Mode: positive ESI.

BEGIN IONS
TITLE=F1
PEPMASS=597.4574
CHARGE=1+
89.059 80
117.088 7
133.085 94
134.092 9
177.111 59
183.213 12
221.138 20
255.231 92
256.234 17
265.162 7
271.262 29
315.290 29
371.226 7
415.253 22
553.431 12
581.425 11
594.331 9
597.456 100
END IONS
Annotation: Ion C31H65O10+, likely [M+H]+ of C31H64O10; structure open. Likely class: Organooxygen compounds. (p = 0.90). Eluted at 6.9 min.
Candidates for C31H64O10 [M+H]+, with the chance of each: CCCCCCCCCCCCCOCCOCCOCCOCCOCCOCCOCCOCCOCCO (32%); CC(C)CCCCCCCCCCOCCOCCOCCOCCOCCOCCOCCOCCOCCO (5%); CCCCCCCCCCC(C)COCCOCCOCCOCCOCCOCCOCCOCCOCCO (4%); something else (59%)

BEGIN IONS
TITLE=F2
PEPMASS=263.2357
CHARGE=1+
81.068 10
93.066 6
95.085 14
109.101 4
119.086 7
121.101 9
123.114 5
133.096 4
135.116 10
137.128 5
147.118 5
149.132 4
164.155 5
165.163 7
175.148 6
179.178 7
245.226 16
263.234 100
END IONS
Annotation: Ion formula C18H31O+; adduct and structure open. (p = 0.98). Eluted at 6.2 min.

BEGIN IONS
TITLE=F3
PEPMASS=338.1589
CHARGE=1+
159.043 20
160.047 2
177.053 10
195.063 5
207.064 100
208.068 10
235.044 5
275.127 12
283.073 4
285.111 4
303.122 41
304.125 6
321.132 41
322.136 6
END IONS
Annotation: C17H20O6, seen as [M+NH4]+. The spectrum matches mycophenolic acid, COc1c(C)c2c(c(O)c1CC=C(C)CCC(=O)O)C(=O)OC2 (MSI level 2). (Organoheterocyclic compounds > Isocoumarans). Eluted at 4.5 min.

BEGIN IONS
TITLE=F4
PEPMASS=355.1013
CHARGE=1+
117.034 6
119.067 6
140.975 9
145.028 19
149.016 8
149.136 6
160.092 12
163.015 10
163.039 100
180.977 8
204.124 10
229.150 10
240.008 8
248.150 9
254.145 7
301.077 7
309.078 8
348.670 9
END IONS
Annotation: Ion formula C16H19O9+; adduct and structure open. (p = 0.94). Eluted at 2.5 min.

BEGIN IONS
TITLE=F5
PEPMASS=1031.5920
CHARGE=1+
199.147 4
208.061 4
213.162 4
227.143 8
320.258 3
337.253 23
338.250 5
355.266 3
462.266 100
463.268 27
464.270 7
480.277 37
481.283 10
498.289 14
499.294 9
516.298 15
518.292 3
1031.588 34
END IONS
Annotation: Ion formula C52H91N2O14S2+; adduct and structure open. Likely class: Steroids and steroid derivatives. (p = 1.00). Eluted at 3.9 min.
Candidates for C26H45NO7S [2M+H]+, with the chance of each: Taurocholic acid, CC(CCC(=O)NCCS(=O)(=O)O)C1CCC2C3C(O)CC4CC(O)CCC4(C)C3CC(O)C12C (30%); CC1CC(O)CC2CC(O)C3C(CC(O)C4(C)C(C(C)CCC(=O)NCCS(=O)(=O)O)CCC34)C12 (3%); something else (67%)

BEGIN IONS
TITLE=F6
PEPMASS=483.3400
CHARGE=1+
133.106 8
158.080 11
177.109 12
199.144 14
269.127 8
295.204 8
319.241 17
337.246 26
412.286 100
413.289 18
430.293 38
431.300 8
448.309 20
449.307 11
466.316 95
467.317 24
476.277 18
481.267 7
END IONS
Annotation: glycocholic acid, CC(CCC(=O)NCC(=O)O)C1CCC2C3C(O)CC4CC(O)CCC4(C)C3CC(O)C12C or a close isomer (C26H43NO6, [M+NH4]+). Likely class: Steroids and steroid derivatives. (p = 0.91). Eluted at 4.4 min.
Candidates for C26H43NO6 [M+NH4]+, with the chance of each: glycocholic acid, CC(CCC(=O)NCC(=O)O)C1CCC2C3C(O)CC4CC(O)CCC4(C)C3CC(O)C12C (43%); CC(CCC(=O)NCC(=O)O)C1CCC2C3(O)CCC4CC(O)CCC4(C)C3CC(O)C12C (7%); CC(CCC(=O)NCC(=O)O)C1CCC2C3CC(O)C4CC(O)CCC4(C)C3CC(O)C12C (4%); something else (46%)

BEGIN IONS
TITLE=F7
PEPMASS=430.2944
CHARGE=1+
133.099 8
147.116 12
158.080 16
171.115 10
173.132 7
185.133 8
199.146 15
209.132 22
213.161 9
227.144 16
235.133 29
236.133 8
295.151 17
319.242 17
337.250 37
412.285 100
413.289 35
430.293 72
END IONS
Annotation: Ion formula C26H40NO4+; adduct and structure open. Likely class: Steroids and steroid derivatives. (p = 1.00). Eluted at 4.3 min.

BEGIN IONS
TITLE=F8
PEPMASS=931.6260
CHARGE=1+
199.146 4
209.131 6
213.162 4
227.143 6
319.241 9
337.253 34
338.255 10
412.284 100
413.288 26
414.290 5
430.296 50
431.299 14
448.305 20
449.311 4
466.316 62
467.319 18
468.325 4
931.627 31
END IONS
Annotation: Ion formula C52H87N2O12+; adduct and structure open. Likely class: Steroids and steroid derivatives. (p = 1.00). Eluted at 4.4 min.

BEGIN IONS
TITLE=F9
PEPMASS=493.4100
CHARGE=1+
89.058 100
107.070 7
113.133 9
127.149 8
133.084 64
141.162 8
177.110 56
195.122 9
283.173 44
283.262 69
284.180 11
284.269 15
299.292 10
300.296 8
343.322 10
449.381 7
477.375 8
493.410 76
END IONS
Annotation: Ion C27H57O7+, likely [M+H]+ of C27H56O7; structure open. Likely class: Organooxygen compounds. (p = 0.92). Eluted at 7.6 min.
Candidates for C27H56O7 [M+H]+, with the chance of each: CCCCCCCCCCCCCCCOCCOCCOCCOCCOCCOCCO (45%); something else (55%)

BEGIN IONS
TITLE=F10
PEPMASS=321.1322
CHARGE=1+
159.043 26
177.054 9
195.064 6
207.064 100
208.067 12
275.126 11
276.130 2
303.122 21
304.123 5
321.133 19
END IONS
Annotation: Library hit: mycophenolic acid; C17H20O6; [M+H]+; C1(=O)OCc2c(C)c(OC)c(CC=C(C)CCC(=O)O)c(O)c21. Belongs to Organoheterocyclic compounds > Isocoumarans. Eluted at 4.5 min.

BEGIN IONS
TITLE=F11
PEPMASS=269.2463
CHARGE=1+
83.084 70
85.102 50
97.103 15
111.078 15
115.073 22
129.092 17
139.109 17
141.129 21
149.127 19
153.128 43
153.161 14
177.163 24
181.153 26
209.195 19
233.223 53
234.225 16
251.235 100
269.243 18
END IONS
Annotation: Ion formula C17H33O2+; adduct and structure open. (p = 0.99). Eluted at 7.5 min.

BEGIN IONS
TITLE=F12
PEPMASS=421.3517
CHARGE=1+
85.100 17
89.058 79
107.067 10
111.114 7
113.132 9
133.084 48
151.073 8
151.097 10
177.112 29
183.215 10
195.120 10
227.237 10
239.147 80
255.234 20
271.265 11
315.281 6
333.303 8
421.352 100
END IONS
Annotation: Ion C23H49O6+, likely [M+H]+ of C23H48O6; structure open. Likely class: Organooxygen compounds. (p = 0.93). Eluted at 7.0 min.
Candidates for C23H48O6 [M+H]+, with the chance of each: 2-[2-[2-[2-(2-tridecoxyethoxy)ethoxy]ethoxy]ethoxy]ethanol, CCCCCCCCCCCCCOCCOCCOCCOCCOCCO (46%); CC(C)CC(C)CC(C)CC(C)COCCOCCOCCOCCOCCO (4%); CC(C)CC(C)CCCC(C)CCOCCOCCOCCOCCOCCO (3%); something else (47%)

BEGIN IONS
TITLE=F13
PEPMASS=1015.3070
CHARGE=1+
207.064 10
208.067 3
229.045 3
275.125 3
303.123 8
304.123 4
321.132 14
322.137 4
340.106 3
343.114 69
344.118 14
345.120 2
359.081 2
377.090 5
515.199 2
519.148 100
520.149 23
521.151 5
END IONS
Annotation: Ion formula C46H56NaO24+; adduct and structure open. Likely class: Organooxygen compounds. (p = 1.00). Eluted at 3.5 min.

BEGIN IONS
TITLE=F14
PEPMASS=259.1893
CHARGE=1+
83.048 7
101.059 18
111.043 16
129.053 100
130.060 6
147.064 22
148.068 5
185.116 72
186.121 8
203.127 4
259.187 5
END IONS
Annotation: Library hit: dibutyladipate; C14H26O4; [M+H]+; CCCCOC(=O)CCCCC(=O)OCCCC. Class: Lipids and lipid-like molecules / Fatty Acyls. Eluted at 6.2 min.

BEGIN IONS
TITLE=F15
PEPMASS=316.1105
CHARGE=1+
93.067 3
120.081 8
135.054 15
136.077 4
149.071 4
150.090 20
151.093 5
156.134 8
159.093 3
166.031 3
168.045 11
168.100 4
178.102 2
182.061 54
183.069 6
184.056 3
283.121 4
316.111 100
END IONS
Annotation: Ion C16H18N3O2S+, likely [M+H]+ of C16H17N3O2S; structure open. Likely class: Benzimidazoles. (p = 0.93). Eluted at 3.0 min.
Candidates for C16H17N3O2S [M+H]+, with the chance of each: 5-O-Desmethyl Omeprazole Sulfide, COc1c(C)cnc(CSc2nc3ccc(O)cc3[nH]2)c1C (48%); Omeprazole 4-desmethylthioether, COc1ccc2nc(SCc3[nH]cc(C)c(=O)c3C)[nH]c2c1 (8%); something else (44%)

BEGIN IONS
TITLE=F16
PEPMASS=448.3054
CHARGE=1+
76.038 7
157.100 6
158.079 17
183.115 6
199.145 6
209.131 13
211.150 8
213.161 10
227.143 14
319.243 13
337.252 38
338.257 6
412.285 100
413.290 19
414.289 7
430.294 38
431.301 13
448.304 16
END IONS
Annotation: Ion formula C26H42NO5+; adduct and structure open. Likely class: Steroids and steroid derivatives. (p = 1.00). Eluted at 4.4 min.

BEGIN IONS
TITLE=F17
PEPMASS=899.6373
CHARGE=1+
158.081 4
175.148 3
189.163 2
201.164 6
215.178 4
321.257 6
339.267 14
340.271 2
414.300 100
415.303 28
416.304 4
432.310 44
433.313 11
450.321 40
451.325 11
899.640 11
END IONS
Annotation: Ion formula C52H87N2O10+; adduct and structure open. Likely class: Steroids and steroid derivatives. (p = 1.00). Eluted at 4.8 min.

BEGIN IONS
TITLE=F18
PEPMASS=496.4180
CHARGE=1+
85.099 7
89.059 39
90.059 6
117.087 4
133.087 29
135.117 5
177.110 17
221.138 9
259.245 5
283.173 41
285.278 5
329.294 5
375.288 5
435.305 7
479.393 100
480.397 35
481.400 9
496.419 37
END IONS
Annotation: Ion formula C26H58NO7+; adduct and structure open. Likely class: Organooxygen compounds. (p = 0.97). Eluted at 7.3 min.

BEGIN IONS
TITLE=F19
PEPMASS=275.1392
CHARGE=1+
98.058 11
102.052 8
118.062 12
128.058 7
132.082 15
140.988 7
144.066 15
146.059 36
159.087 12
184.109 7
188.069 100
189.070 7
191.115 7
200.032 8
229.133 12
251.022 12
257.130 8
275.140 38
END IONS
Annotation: Ion C15H19N2O3+, likely [M+H]+ of C15H18N2O3; structure open. (p = 0.97). Eluted at 2.4 min.
Candidates for C15H18N2O3 [M+H]+, with the chance of each: 3-(1H-indol-3-yl)-2-(2-methylpropanamido)propanoic acid, CC(C)C(=O)NC(Cc1c[nH]c2ccccc12)C(=O)O (32%); something else (68%)

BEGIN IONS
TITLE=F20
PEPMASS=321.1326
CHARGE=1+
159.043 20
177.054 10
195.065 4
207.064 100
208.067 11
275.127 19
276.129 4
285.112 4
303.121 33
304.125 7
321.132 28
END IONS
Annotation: Level 2: mycophenolic acid | C17H20O6 | [M+H]+ | COc1c(C)c2c(c(O)c1CC=C(C)CCC(=O)O)C(=O)OC2. (Organoheterocyclic compounds / Isocoumarans). Eluted at 3.5 min.

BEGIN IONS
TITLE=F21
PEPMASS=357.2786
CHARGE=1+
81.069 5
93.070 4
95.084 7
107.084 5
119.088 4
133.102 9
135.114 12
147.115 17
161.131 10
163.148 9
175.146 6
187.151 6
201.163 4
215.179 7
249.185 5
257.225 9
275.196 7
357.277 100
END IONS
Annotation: Ion formula C24H37O2+; adduct and structure open. (p = 1.00). Eluted at 5.4 min.

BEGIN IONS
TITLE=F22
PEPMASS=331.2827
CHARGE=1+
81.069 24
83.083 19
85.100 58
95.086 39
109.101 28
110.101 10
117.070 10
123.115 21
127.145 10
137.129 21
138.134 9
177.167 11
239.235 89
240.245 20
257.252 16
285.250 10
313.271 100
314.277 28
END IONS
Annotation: Ion C19H39O4+, likely [M+H]+ of C19H38O4; structure open. (p = 0.80). Eluted at 7.2 min.

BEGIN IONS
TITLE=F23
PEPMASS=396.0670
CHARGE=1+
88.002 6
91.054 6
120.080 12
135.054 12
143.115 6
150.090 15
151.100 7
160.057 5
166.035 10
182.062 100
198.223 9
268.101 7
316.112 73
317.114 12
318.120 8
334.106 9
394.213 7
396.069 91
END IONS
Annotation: Ion C16H18N3O5S2+, likely [M+H]+ of C16H17N3O5S2; structure open. (p = 0.90). Eluted at 2.8 min.
Candidates for C16H17N3O5S2 [M+H]+, with the chance of each: COc1c(C)cnc(CSc2nc3ccc(OS(=O)(=O)O)cc3[nH]2)c1C (in silico) (22%); something else (78%)

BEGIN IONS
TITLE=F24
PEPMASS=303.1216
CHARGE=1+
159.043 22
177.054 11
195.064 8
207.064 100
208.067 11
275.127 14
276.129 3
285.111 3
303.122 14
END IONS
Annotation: Ion formula C17H19O5+; adduct and structure open. Likely class: Isocoumarans. (p = 1.00). Eluted at 4.5 min.

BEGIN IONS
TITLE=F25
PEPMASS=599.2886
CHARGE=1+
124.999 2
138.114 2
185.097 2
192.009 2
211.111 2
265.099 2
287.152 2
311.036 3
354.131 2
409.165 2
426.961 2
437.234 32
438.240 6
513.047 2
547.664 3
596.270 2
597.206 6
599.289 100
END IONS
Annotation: Ion C24H48NaO15+, likely [M+Na]+ of C24H48O15; structure open. Likely class: Organooxygen compounds. This ion alone may not settle the call. (p = 0.91). Eluted at 2.7 min.

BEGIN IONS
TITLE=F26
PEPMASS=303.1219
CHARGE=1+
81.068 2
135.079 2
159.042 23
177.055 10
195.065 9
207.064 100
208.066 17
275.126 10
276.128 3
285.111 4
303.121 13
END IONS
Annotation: mycophenolic acid, COc1c(C)c2c(c(O)c1CC=C(C)CCC(=O)O)C(=O)OC2 or a close isomer (C17H20O6, [M+H-H2O]+). Likely class: Isocoumarans. (p = 0.92). Eluted at 3.5 min.
Candidates for C17H20O6 [M+H-H2O]+, with the chance of each: mycophenolic acid, COc1c(C)c2c(c(O)c1CC=C(C)CCC(=O)O)C(=O)OC2 (43%); COc1c(C)c2c(c(O)c1CC=C(C)CCC(=O)O)CC(=O)O2 (3%); something else (54%)

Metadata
Sample origin: Homo sapiens
Mass spectrometer: maXis impact HD
Study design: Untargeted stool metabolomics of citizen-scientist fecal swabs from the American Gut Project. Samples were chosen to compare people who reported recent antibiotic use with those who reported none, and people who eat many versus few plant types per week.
Extract: 90% ethanol-water
Method: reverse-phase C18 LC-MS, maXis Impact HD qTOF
Material: stool (fecal swab)
Project: American Gut Phase 1 - Metabolomics
